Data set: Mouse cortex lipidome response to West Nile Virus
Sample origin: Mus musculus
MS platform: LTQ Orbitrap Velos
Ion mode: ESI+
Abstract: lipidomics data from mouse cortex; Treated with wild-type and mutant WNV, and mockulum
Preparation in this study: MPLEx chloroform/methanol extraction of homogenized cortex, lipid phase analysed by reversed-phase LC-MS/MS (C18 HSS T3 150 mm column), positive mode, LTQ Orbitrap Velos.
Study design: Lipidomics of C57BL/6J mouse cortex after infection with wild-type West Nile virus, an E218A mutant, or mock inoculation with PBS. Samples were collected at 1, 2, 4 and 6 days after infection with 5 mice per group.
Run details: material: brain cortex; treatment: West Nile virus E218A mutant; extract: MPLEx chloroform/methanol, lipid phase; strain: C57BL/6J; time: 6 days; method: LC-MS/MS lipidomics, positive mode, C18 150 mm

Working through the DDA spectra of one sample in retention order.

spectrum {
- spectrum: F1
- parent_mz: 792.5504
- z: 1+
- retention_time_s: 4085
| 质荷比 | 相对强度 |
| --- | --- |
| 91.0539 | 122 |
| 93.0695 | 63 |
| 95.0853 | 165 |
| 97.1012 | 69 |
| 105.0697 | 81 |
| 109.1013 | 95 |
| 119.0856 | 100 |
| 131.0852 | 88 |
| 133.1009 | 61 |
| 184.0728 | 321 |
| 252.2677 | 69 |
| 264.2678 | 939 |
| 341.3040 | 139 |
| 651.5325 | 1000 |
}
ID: Composition C45H79NO8P+; not identified further. Likely class: Glycerophospholipids.
Peak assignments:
  91.0539 C7H7+
  93.0695 C7H9+
  95.0853 C7H11+
  97.1012 C7H13+
  105.0697 C8H9+
  109.1013 C8H13+
  119.0856 C9H11+
  131.0852 C10H11+
  133.1009 C10H13+
  184.0728 C5H15NO4P+
  252.2677 C17H34N+
  264.2678 C18H34N+
  341.3040 C21H41O3+
  651.5325 C43H71O4+

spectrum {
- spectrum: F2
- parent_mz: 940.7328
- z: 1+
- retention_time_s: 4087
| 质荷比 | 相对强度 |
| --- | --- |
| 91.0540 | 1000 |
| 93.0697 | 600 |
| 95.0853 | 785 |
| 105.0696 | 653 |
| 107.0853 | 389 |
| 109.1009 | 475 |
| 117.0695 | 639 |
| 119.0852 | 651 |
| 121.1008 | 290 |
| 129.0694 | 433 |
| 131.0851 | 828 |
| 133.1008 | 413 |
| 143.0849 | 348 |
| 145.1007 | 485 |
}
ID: C61H98NO6+; most likely C61H94O6 as [M+NH4]+. No structure assigned. Likely class: Glycerolipids.
Peak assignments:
  91.0540 C7H7+
  93.0697 C7H9+
  95.0853 C7H11+
  105.0696 C8H9+
  107.0853 C8H11+
  109.1009 C8H13+
  117.0695 C9H9+
  119.0852 C9H11+
  121.1008 C9H13+
  129.0694 C10H9+
  131.0851 C10H11+
  133.1008 C10H13+
  143.0849 C11H11+
  145.1007 C11H13+

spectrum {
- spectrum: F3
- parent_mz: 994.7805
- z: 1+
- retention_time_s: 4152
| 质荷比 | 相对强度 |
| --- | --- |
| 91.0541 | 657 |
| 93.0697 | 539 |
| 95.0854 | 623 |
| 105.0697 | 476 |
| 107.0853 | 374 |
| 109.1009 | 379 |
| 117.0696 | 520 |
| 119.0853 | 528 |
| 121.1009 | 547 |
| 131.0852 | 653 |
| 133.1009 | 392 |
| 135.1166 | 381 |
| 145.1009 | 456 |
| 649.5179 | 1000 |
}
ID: Level 3: TG 62:13 | C65H100O6 | [M+NH4]+.
Peak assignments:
  91.0541 C7H7+
  93.0697 C7H9+
  95.0854 C7H11+
  105.0697 C8H9+
  107.0853 C8H11+
  109.1009 C8H13+
  117.0696 C9H9+
  119.0853 C9H11+
  121.1009 C9H13+
  131.0852 C10H11+
  133.1009 C10H13+
  135.1166 C10H15+
  145.1009 C11H13+
  649.5179 C43H69O4+

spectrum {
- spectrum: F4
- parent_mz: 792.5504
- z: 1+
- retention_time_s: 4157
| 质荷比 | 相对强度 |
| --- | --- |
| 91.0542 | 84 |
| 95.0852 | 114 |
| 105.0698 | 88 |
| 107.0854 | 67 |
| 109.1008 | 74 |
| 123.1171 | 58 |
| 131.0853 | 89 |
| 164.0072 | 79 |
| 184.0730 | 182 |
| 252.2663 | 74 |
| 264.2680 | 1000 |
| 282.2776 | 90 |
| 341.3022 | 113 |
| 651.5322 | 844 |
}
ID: Composition C45H79NO8P+; not identified further. Likely class: Glycerophospholipids.
Peak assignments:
  91.0542 C7H7+
  95.0852 C7H11+
  105.0698 C8H9+
  107.0854 C8H11+
  109.1008 C8H13+
  123.1171 C9H15+
  131.0853 C10H11+
  184.0730 C5H15NO4P+
  264.2680 C18H34N+
  282.2776 C18H36NO+
  651.5322 C43H71O4+

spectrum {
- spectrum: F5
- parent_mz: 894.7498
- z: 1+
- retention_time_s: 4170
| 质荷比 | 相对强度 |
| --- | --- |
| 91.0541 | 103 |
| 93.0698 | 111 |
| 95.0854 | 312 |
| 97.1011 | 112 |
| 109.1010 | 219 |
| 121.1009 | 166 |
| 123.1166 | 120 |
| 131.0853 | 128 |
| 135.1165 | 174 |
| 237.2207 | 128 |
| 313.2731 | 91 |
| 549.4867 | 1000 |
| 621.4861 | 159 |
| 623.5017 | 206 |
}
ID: Lipid: TG 54:7 (C57H96O6, [M+NH4]+).
Peak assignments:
  91.0541 C7H7+
  93.0698 C7H9+
  95.0854 C7H11+
  97.1011 C7H13+
  109.1010 C8H13+
  121.1009 C9H13+
  123.1166 C9H15+
  131.0853 C10H11+
  135.1165 C10H15+
  237.2207 C16H29O+
  313.2731 C19H37O3+
  549.4867 C35H65O4+
  621.4861 C41H65O4+
  623.5017 C41H67O4+

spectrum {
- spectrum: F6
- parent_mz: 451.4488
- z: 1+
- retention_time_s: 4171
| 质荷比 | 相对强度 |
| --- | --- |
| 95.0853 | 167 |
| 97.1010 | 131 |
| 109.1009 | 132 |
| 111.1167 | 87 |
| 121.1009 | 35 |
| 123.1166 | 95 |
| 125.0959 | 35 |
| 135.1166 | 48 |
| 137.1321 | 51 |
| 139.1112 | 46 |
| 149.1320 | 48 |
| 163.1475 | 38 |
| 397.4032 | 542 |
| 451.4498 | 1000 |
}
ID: Precursor ion composition C30H59O2+; no structure assigned.
Peak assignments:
  95.0853 C7H11+
  97.1010 C7H13+
  109.1009 C8H13+
  111.1167 C8H15+
  121.1009 C9H13+
  123.1166 C9H15+
  125.0959 C8H13O+
  135.1166 C10H15+
  137.1321 C10H17+
  139.1112 C9H15O+
  149.1320 C11H17+
  163.1475 C12H19+
  397.4032 C26H53O2+
  451.4498 C30H59O2+ precursor

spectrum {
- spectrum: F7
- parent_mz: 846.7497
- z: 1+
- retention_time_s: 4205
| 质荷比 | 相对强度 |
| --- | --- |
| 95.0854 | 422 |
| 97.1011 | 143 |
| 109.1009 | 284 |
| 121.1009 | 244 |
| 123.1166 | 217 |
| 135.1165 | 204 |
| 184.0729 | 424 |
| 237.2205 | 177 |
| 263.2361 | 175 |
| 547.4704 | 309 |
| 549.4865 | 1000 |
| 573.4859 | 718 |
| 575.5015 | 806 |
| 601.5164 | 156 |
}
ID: triacylglycerol; TG 50:3; C53H96O6; [M+NH4]+. Only the total of carbons and double bonds is known.
Peak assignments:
  95.0854 C7H11+
  97.1011 C7H13+
  109.1009 C8H13+
  121.1009 C9H13+
  123.1166 C9H15+
  135.1165 C10H15+
  237.2205 C16H29O+
  263.2361 C18H31O+
  547.4704 C35H63O4+
  549.4865 C35H65O4+
  573.4859 C37H65O4+
  575.5015 C37H67O4+
  601.5164 C39H69O4+

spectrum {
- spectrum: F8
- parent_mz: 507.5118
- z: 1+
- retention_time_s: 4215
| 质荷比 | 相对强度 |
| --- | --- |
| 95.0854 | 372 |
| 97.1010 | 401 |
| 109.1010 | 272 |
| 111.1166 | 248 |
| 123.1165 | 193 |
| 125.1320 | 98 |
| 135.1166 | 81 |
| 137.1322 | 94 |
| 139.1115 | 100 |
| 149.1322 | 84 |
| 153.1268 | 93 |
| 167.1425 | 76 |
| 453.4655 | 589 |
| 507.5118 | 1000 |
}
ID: Tentative composition C34H67O2+.
Peak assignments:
  95.0854 C7H11+
  97.1010 C7H13+
  109.1010 C8H13+
  111.1166 C8H15+
  123.1165 C9H15+
  125.1320 C9H17+
  135.1166 C10H15+
  137.1322 C10H17+
  139.1115 C9H15O+
  149.1322 C11H17+
  153.1268 C10H17O+
  167.1425 C11H19O+
  453.4655 C30H61O2+
  507.5118 C34H67O2+ precursor

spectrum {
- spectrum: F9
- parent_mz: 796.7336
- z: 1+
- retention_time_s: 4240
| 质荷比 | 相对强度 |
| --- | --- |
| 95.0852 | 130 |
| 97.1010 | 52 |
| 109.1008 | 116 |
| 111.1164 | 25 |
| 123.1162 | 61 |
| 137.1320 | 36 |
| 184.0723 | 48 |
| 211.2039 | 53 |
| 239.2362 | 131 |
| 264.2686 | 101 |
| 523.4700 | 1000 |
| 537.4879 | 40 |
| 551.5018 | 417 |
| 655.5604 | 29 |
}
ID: Level 3: TG 46:0 | C49H94O6 | [M+NH4]+.
Peak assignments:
  95.0852 C7H11+
  97.1010 C7H13+
  109.1008 C8H13+
  123.1162 C9H15+
  239.2362 C16H31O+
  264.2686 C18H34N+
  523.4700 C33H63O4+
  551.5018 C35H67O4+

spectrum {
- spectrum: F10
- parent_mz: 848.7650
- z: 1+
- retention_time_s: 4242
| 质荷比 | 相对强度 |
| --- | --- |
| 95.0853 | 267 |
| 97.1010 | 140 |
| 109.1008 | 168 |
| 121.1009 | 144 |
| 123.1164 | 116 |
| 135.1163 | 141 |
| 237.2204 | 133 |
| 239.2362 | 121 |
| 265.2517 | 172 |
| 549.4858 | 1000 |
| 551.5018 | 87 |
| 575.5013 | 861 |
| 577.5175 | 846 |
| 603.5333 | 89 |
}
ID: Level 3: TG 50:2 | C53H98O6 | [M+NH4]+.
Peak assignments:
  95.0853 C7H11+
  97.1010 C7H13+
  109.1008 C8H13+
  121.1009 C9H13+
  123.1164 C9H15+
  135.1163 C10H15+
  237.2204 C16H29O+
  239.2362 C16H31O+
  265.2517 C18H33O+
  549.4858 C35H65O4+
  551.5018 C35H67O4+
  575.5013 C37H67O4+
  577.5175 C37H69O4+
  603.5333 C39H71O4+

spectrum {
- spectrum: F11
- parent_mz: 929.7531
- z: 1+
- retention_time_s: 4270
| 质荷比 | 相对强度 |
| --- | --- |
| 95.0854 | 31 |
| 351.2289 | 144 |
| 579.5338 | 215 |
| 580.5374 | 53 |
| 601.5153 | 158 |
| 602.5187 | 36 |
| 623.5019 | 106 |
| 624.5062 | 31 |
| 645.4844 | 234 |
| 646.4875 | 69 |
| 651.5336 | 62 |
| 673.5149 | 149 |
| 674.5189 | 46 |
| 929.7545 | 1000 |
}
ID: Tentative composition C59H102NaO6+.
Peak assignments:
  95.0854 C7H11+
  351.2289 C22H32NaO2+
  579.5338 C37H71O4+
  645.4844 C41H66NaO4+
  673.5149 C43H70NaO4+
  929.7545 C59H102NaO6+ precursor

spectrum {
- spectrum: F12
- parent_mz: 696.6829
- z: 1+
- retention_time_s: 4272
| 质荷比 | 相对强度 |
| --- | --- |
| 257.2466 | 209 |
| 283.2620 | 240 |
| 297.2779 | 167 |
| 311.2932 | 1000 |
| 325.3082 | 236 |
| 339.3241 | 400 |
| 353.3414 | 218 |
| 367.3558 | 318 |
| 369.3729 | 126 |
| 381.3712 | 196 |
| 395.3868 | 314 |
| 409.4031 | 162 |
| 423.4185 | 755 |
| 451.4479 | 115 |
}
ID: C44H90NO4+; most likely C44H86O4 as [M+NH4]+. No structure assigned.
Peak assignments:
  257.2466 C16H33O2+
  283.2620 C18H35O2+
  297.2779 C19H37O2+
  311.2932 C20H39O2+
  325.3082 C21H41O2+
  339.3241 C22H43O2+
  353.3414 C23H45O2+
  367.3558 C24H47O2+
  369.3729 C24H49O2+
  381.3712 C25H49O2+
  395.3868 C26H51O2+
  409.4031 C27H53O2+
  423.4185 C28H55O2+
  451.4479 C30H59O2+

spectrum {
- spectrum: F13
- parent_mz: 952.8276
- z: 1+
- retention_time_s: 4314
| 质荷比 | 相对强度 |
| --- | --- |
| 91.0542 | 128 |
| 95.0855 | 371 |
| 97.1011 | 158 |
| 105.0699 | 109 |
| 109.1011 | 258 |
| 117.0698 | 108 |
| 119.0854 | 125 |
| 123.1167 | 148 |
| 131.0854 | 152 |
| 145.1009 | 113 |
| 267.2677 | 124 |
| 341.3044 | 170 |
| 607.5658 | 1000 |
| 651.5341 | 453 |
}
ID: triacylglycerol; TG 58:6; C61H106O6; [M+NH4]+.
Peak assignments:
  91.0542 C7H7+
  95.0855 C7H11+
  97.1011 C7H13+
  105.0699 C8H9+
  109.1011 C8H13+
  117.0698 C9H9+
  119.0854 C9H11+
  123.1167 C9H15+
  131.0854 C10H11+
  145.1009 C11H13+
  267.2677 C18H35O+
  341.3044 C21H41O3+
  607.5658 C39H75O4+
  651.5341 C43H71O4+

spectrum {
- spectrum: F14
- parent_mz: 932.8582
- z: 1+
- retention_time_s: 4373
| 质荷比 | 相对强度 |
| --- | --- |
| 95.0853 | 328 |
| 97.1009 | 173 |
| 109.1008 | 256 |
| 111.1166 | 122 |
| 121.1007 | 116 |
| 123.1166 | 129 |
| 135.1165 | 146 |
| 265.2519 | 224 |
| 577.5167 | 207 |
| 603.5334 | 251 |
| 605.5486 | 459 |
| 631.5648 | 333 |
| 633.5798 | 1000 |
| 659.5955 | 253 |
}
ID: [M+NH4]+ of TG 56:2, C59H110O6 (rule-based lipid annotation).
Peak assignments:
  95.0853 C7H11+
  97.1009 C7H13+
  109.1008 C8H13+
  111.1166 C8H15+
  121.1007 C9H13+
  123.1166 C9H15+
  135.1165 C10H15+
  265.2519 C18H33O+
  577.5167 C37H69O4+
  603.5334 C39H71O4+
  605.5486 C39H73O4+
  631.5648 C41H75O4+
  633.5798 C41H77O4+
  659.5955 C43H79O4+

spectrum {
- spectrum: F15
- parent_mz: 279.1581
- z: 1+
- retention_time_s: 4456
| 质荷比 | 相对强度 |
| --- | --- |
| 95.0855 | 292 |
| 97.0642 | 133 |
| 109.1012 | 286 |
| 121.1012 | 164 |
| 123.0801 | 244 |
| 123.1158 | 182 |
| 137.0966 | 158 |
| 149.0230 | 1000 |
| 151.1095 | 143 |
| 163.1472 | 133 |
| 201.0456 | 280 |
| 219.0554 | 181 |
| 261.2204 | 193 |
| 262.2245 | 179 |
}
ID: C16H23O4+; most likely C16H22O4 as [M+H]+. No structure assigned. Likely class: Benzene and substituted derivatives.
Candidates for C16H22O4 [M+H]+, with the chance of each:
  Dibutyl phthalate, CCCCOC(=O)c1ccccc1C(=O)OCCCC: 30%
  Diisobutyl phthalate, CC(C)COC(=O)c1ccccc1C(=O)OCC(C)C: 5%
  not listed: 65%
Peak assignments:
  95.0855 C7H11+
  97.0642 C6H9O+
  109.1012 C8H13+
  121.1012 C9H13+
  123.0801 C8H11O+
  123.1158 C9H15+
  137.0966 C9H13O+
  149.0230 C8H5O3+
  163.1472 C12H19+

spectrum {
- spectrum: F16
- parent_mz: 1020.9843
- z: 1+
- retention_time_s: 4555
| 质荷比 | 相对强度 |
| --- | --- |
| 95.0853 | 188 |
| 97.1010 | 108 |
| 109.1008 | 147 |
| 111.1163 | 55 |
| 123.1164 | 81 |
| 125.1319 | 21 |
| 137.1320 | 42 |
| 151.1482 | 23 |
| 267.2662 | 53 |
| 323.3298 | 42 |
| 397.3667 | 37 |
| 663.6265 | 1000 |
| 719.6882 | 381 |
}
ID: Lipid: TG 62:0 (C65H126O6, [M+NH4]+). Sum composition; the individual chains are not resolved.
Peak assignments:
  95.0853 C7H11+
  97.1010 C7H13+
  109.1008 C8H13+
  111.1163 C8H15+
  123.1164 C9H15+
  137.1320 C10H17+
  323.3298 C22H43O+
  663.6265 C43H83O4+
  719.6882 C47H91O4+

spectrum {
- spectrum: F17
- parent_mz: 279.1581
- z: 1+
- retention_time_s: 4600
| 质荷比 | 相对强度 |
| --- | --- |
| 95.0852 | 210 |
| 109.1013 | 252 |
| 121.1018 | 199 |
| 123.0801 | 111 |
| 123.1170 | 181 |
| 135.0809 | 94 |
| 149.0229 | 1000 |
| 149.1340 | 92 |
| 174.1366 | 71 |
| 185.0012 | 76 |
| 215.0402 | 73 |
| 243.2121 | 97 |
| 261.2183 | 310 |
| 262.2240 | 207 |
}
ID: C16H23O4+; most likely C16H22O4 as [M+H]+. No structure assigned. Likely class: Benzene and substituted derivatives.
Candidates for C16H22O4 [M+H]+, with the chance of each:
  Dibutyl phthalate, CCCCOC(=O)c1ccccc1C(=O)OCCCC: 30%
  Diisobutyl phthalate, CC(C)COC(=O)c1ccccc1C(=O)OCC(C)C: 5%
  not listed: 65%
Peak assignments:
  95.0852 C7H11+
  109.1013 C8H13+
  121.1018 C9H13+
  123.0801 C8H11O+
  123.1170 C9H15+
  135.0809 C9H11O+
  149.0229 C8H5O3+

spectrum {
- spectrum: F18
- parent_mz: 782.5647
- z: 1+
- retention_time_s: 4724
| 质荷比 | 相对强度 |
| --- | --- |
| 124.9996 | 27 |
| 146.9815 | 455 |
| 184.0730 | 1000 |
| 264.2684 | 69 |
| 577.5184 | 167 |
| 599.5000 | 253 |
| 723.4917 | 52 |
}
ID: Composition C42H82NNaO8P+; not identified further. Likely class: Glycerophospholipids.
Peak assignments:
  146.9815 C2H5NaO4P+
  264.2684 C18H34N+
  577.5184 C37H69O4+
  723.4917 C39H73NaO8P+

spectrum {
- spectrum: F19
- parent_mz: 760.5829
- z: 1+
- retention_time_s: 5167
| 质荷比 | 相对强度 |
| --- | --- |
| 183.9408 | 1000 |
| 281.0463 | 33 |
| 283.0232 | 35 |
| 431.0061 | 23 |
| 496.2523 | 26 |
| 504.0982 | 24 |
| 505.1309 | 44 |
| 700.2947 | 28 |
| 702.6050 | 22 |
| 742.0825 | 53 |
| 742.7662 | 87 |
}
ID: Composition C42H83NO8P+; not identified further. Likely class: Glycerophospholipids.
